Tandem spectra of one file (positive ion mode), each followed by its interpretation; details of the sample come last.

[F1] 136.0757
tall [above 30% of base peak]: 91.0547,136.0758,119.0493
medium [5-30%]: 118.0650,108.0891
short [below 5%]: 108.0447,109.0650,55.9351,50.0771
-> Composition C8H10NO+; not identified further. Estimated probability 1.00. RT 575 s.
Fragment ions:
  136.0758: C8H10NO+ (precursor)
  119.0493: C8H7O+ (loss of NH3)
  118.0650: C8H8N+ (loss of H2O)
  108.0447: C6H6NO+ (loss of C2H4)
  91.0547: C7H7+ (loss of CH3NO)

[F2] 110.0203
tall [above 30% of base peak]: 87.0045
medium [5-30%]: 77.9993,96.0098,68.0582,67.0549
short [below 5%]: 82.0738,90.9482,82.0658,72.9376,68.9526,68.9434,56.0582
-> Unassigned. RT 592 s.

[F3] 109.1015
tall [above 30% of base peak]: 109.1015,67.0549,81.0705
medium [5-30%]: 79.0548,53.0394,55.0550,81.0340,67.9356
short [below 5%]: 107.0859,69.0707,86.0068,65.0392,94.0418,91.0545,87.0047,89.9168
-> Composition C8H13+; not identified further. Possibly formed in the source. Estimated probability 1.00. RT 600 s.
Fragment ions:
  109.1015: C8H13+ (precursor)
  81.0705: C6H9+ (loss of C2H4)
  79.0548: C6H7+ (loss of C2H6)
  69.0707: C5H9+ (loss of C3H4)
  67.0549: C5H7+ (loss of C3H6)
  55.0550: C4H7+ (loss of C4H6)
  53.0394: C4H5+ (loss of C4H8)

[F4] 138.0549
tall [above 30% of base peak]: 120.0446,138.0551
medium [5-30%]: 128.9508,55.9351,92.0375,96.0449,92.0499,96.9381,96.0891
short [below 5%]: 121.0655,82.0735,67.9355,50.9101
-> Composition C7H8NO2+; not identified further. Estimated probability 1.00. RT 600 s.
Fragment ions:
  138.0551: C7H8NO2+ (precursor)
  120.0446: C7H6NO+ (loss of H2O)
  96.0449: C5H6NO+ (loss of C2H2O)
  92.0499: C6H6N+ (loss of CH2O2)

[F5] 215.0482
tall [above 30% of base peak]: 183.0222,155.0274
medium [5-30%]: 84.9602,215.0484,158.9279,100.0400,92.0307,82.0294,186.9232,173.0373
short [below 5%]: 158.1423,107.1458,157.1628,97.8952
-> Ion C8H11N2O3S+, likely [M+H]+ of C8H10N2O3S; structure open. Estimated probability 0.98. RT 592 s.
Fragment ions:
  215.0484: C8H11N2O3S+ (precursor)
  183.0222: C7H7N2O2S+ (loss of CH4O)
  155.0274: C6H7N2OS+ (loss of C2H4O2)
  100.0400: C4H6NO2+
  82.0294: C4H4NO+
Possible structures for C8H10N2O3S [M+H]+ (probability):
  0.10 methyl 2-(2-methylsulfanyl-6-oxo-1H-pyrimidin-5-yl)acetate, COC(=O)Cc1cnc(SC)[nH]c1=O
  0.03 methyl 2-(4-methoxypyrimidin-2-yl)sulfanylacetate, COC(=O)CSc1nccc(OC)n1
  0.87 something else

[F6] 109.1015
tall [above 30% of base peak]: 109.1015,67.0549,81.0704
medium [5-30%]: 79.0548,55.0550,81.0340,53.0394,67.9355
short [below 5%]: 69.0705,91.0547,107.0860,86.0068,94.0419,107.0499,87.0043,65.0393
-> Composition C8H13+; not identified further. Possibly formed in the source. Estimated probability 1.00. RT 558 s.
Fragment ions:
  109.1015: C8H13+ (precursor)
  81.0704: C6H9+ (loss of C2H4)
  79.0548: C6H7+ (loss of C2H6)
  67.0549: C5H7+ (loss of C3H6)
  55.0550: C4H7+ (loss of C4H6)
  53.0394: C4H5+ (loss of C4H8)

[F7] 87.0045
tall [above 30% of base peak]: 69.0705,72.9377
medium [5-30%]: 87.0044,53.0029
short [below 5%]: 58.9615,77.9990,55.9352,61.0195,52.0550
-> Unassigned. RT 541 s.

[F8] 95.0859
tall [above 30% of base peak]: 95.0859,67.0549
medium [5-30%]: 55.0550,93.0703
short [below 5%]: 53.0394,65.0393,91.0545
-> Composition C7H11+; not identified further. Possibly formed in the source. Estimated probability 1.00. RT 554 s.
Fragment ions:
  95.0859: C7H11+ (precursor)
  67.0549: C5H7+ (loss of C2H4)
  65.0393: C5H5+ (loss of C2H6)
  55.0550: C4H7+ (loss of C3H4)
  53.0394: C4H5+ (loss of C3H6)

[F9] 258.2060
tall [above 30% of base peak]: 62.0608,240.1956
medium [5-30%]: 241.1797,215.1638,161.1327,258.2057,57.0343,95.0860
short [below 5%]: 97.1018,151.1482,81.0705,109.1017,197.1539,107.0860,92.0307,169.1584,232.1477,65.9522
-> Ion C14H28NO3+, likely [M+H]+ of C14H27NO3; structure open. Likely class: Organonitrogen compounds. Estimated probability 0.98. RT 586 s.
Fragment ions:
  258.2057: C14H28NO3+ (precursor)
  241.1797: C14H25O3+ (loss of NH3)
  240.1956: C14H26NO2+ (loss of H2O)
  161.1327: C12H17+ (loss of C2H11NO3)
  95.0860: C7H11+
  62.0608: C2H8NO+
  57.0343: C3H5O+
Possible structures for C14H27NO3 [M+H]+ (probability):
  0.15 CCC(=O)CCCCCCCCC(=O)NCCO (in silico)
  0.04 CC(=O)CCCCCCCCCC(=O)NCCO (in silico)
  0.81 something else

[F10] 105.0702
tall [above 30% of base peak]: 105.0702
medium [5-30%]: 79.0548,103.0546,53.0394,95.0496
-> Composition C8H9+; not identified further. Estimated probability 1.00. RT 549 s.
Fragment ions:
  105.0702: C8H9+ (precursor)
  79.0548: C6H7+ (loss of C2H2)
  53.0394: C4H5+ (loss of C4H4)

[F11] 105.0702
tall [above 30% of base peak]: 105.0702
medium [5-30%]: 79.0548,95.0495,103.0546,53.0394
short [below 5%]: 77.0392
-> Composition C8H9+; not identified further. Estimated probability 1.00. RT 605 s.
Fragment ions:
  105.0702: C8H9+ (precursor)
  79.0548: C6H7+ (loss of C2H2)
  77.0392: C6H5+ (loss of C2H4)
  53.0394: C4H5+ (loss of C4H4)

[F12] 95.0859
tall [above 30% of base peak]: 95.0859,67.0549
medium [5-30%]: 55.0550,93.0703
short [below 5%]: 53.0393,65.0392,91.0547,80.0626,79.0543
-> Composition C7H11+; not identified further. Estimated probability 1.00. RT 576 s.
Fragment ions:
  95.0859: C7H11+ (precursor)
  67.0549: C5H7+ (loss of C2H4)
  65.0392: C5H5+ (loss of C2H6)
  55.0550: C4H7+ (loss of C3H4)
  53.0393: C4H5+ (loss of C3H6)
Possible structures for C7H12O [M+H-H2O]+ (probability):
  0.13 2E,4Z-Heptadien-1-ol, CCC=CC=CCO
  0.87 something else

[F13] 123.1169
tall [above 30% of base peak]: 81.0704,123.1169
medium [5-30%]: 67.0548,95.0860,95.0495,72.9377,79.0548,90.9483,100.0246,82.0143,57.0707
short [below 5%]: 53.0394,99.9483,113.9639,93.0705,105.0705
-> Composition C9H15+; not identified further. Estimated probability 1.00. RT 590 s.
Fragment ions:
  123.1169: C9H15+ (precursor)
  95.0860: C7H11+ (loss of C2H4)
  81.0704: C6H9+ (loss of C3H6)
  79.0548: C6H7+ (loss of C3H8)
  67.0548: C5H7+ (loss of C4H8)
  57.0707: C4H9+ (loss of C5H6)
  53.0394: C4H5+ (loss of C5H10)

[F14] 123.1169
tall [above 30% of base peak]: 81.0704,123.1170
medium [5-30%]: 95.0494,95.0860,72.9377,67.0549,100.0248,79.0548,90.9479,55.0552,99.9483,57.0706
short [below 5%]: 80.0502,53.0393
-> Composition C9H15+; not identified further. Estimated probability 1.00. RT 559 s.
Fragment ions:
  123.1170: C9H15+ (precursor)
  95.0860: C7H11+ (loss of C2H4)
  81.0704: C6H9+ (loss of C3H6)
  79.0548: C6H7+ (loss of C3H8)
  67.0549: C5H7+ (loss of C4H8)
  57.0706: C4H9+ (loss of C5H6)
  55.0552: C4H7+ (loss of C5H8)

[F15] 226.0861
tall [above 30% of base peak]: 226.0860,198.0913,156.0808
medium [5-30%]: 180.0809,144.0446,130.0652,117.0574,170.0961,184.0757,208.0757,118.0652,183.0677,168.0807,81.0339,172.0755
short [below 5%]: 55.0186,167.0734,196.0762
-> Composition C14H12NO2+; not identified further. Estimated probability 1.00. RT 578 s.
Fragment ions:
  226.0860: C14H12NO2+ (precursor)
  208.0757: C14H10NO+ (loss of H2O)
  198.0913: C13H12NO+ (loss of CO)
  196.0762: C13H10NO+ (loss of CH2O)
  184.0757: C12H10NO+ (loss of C2H2O)
  183.0677: C12H9NO+•
  180.0809: C13H10N+ (loss of CH2O2)
  172.0755: C11H10NO+ (loss of C3H2O)
  170.0961: C12H12N+ (loss of C2O2)
  168.0807: C12H10N+ (loss of C2H2O2)
  156.0808: C11H10N+ (loss of C3H2O2)
  144.0446: C9H6NO+ (loss of C5H6O)
  130.0652: C9H8N+ (loss of C5H4O2)
  118.0652: C8H8N+
  117.0574: C8H7N+•
  81.0339: C5H5O+
  55.0186: C3H3O+

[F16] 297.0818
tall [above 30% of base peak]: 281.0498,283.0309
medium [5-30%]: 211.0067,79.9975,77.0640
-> Not annotated. RT 567 s.

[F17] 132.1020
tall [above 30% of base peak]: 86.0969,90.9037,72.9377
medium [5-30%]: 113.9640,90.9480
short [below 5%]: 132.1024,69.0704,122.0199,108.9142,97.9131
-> Ion C6H14NO2+, likely [M+H]+ of C6H13NO2; structure open. Estimated probability 0.95. RT 540 s.
Fragment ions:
  132.1024: C6H14NO2+ (precursor)
  86.0969: C5H12N+ (loss of CH2O2)
Possible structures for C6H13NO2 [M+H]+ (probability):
  0.36 Leucine, CC(C)CC(N)C(=O)O
  0.10 Isoleucine, CCC(C)C(N)C(=O)O
  0.54 something else

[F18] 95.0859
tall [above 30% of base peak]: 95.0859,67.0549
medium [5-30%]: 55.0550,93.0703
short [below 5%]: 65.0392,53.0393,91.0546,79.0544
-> Composition C7H11+; not identified further. Estimated probability 1.00. RT 597 s.
Fragment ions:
  95.0859: C7H11+ (precursor)
  67.0549: C5H7+ (loss of C2H4)
  65.0392: C5H5+ (loss of C2H6)
  55.0550: C4H7+ (loss of C3H4)
Possible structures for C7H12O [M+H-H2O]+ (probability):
  0.13 2E,4Z-Heptadien-1-ol, CCC=CC=CCO
  0.87 something else

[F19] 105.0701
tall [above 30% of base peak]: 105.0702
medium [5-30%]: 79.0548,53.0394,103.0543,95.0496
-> Composition C8H9+; not identified further. Estimated probability 1.00. RT 590 s.
Fragment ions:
  105.0702: C8H9+ (precursor)
  79.0548: C6H7+ (loss of C2H2)
  53.0394: C4H5+ (loss of C4H4)

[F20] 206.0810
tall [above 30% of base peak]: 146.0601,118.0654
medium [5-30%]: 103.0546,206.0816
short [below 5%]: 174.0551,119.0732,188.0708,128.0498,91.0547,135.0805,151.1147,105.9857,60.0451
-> Composition C11H12NO3+; not identified further. Estimated probability 0.99. RT 593 s.
Fragment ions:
  206.0816: C11H12NO3+ (precursor)
  174.0551: C10H8NO2+ (loss of CH4O)
  146.0601: C9H8NO+ (loss of C2H4O2)
  118.0654: C8H8N+ (loss of C3H4O3)
  103.0546: C8H7+

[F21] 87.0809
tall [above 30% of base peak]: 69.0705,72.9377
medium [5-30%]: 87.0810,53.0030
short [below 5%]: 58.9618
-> Composition C5H11O+; not identified further. Estimated probability 0.92. RT 542 s.
Fragment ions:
  87.0810: C5H11O+ (precursor)
  69.0705: C5H9+ (loss of H2O)
Possible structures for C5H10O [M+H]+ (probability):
  0.18 Cyclopentanol, OC1CCCC1
  0.05 2-methyl-3-buten-2-ol, C=CC(C)(C)O
  0.05 2-Methyltetrahydrofuran, CC1CCCO1
  0.03 3-Methyl-3-buten-2-ol, (R)-, C=C(C)C(C)O
  0.69 something else

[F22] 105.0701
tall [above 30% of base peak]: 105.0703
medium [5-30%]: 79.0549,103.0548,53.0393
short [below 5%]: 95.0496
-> Composition C8H9+; not identified further. Estimated probability 1.00. RT 561 s.
Fragment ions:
  105.0703: C8H9+ (precursor)
  79.0549: C6H7+ (loss of C2H2)
  53.0393: C4H5+ (loss of C4H4)

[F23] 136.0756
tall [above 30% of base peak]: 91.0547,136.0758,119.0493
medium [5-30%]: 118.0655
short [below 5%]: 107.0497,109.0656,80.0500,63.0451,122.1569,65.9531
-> Composition C8H10NO+; not identified further. Estimated probability 1.00. RT 554 s.
Fragment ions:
  136.0758: C8H10NO+ (precursor)
  119.0493: C8H7O+ (loss of NH3)
  118.0655: C8H8N+ (loss of H2O)
  91.0547: C7H7+ (loss of CH3NO)

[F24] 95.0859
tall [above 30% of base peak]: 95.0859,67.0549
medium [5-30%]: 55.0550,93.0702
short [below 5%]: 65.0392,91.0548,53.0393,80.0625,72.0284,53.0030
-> Composition C7H11+; not identified further. Estimated probability 1.00. RT 587 s.
Fragment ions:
  95.0859: C7H11+ (precursor)
  67.0549: C5H7+ (loss of C2H4)
  65.0392: C5H5+ (loss of C2H6)
  55.0550: C4H7+ (loss of C3H4)

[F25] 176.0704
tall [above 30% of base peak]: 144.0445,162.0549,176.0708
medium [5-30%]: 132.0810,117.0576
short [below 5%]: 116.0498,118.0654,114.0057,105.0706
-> Composition C10H10NO2+; not identified further. Likely class: Indoles and derivatives. Estimated probability 1.00. RT 604 s.
Fragment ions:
  176.0708: C10H10NO2+ (precursor)
  162.0549: C9H8NO2+ (loss of CH2)
  144.0445: C9H6NO+ (loss of CH4O)
  132.0810: C9H10N+ (loss of CO2)
  117.0576: C8H7N+•

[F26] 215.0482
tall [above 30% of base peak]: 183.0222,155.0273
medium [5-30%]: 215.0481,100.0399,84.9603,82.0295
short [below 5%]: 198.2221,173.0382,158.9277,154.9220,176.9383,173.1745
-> Ion C8H11N2O3S+, likely [M+H]+ of C8H10N2O3S; structure open. Estimated probability 1.00. RT 554 s.
Fragment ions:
  215.0481: C8H11N2O3S+ (precursor)
  183.0222: C7H7N2O2S+ (loss of CH4O)
  173.0382: C6H9N2O2S+ (loss of C2H2O)
  155.0273: C6H7N2OS+ (loss of C2H4O2)
  100.0399: C4H6NO2+
  82.0295: C4H4NO+
Possible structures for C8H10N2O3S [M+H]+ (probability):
  0.10 methyl 2-(2-methylsulfanyl-6-oxo-1H-pyrimidin-5-yl)acetate, COC(=O)Cc1cnc(SC)[nH]c1=O
  0.03 methyl 2-(4-methoxypyrimidin-2-yl)sulfanylacetate, COC(=O)CSc1nccc(OC)n1
  0.87 something else

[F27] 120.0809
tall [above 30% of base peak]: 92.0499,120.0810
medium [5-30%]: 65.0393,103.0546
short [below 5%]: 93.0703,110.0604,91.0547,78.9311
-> Composition C8H10N+; not identified further. Estimated probability 1.00. RT 569 s.
Fragment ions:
  120.0810: C8H10N+ (precursor)
  103.0546: C8H7+ (loss of NH3)
  93.0703: C7H9+ (loss of HCN)
  92.0499: C6H6N+ (loss of C2H4)
  65.0393: C5H5+ (loss of C3H5N)

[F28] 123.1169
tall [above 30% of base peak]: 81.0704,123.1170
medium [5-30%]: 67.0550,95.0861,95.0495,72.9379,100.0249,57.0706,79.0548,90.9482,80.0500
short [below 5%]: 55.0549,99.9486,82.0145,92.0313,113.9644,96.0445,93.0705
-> Composition C9H15+; not identified further. Estimated probability 1.00. RT 579 s.
Fragment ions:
  123.1170: C9H15+ (precursor)
  95.0861: C7H11+ (loss of C2H4)
  81.0704: C6H9+ (loss of C3H6)
  79.0548: C6H7+ (loss of C3H8)
  67.0550: C5H7+ (loss of C4H8)
  57.0706: C4H9+ (loss of C5H6)
  55.0549: C4H7+ (loss of C5H8)

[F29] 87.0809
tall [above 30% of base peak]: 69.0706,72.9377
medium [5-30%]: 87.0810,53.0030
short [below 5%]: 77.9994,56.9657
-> Composition C5H11O+; not identified further. Estimated probability 0.92. RT 581 s.
Fragment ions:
  87.0810: C5H11O+ (precursor)
  69.0706: C5H9+ (loss of H2O)
Possible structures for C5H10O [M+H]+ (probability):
  0.18 Cyclopentanol, OC1CCCC1
  0.05 2-methyl-3-buten-2-ol, C=CC(C)(C)O
  0.05 2-Methyltetrahydrofuran, CC1CCCO1
  0.03 3-Methyl-3-buten-2-ol, (R)-, C=C(C)C(C)O
  0.69 something else

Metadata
Species: Caenorhabditis elegans
Mass spectrometer: Q Exactive HF
Method: MS2 acquisition: top5
Genotype: wild type (N2)
Material: worm body (endo-metabolome)
Dataset: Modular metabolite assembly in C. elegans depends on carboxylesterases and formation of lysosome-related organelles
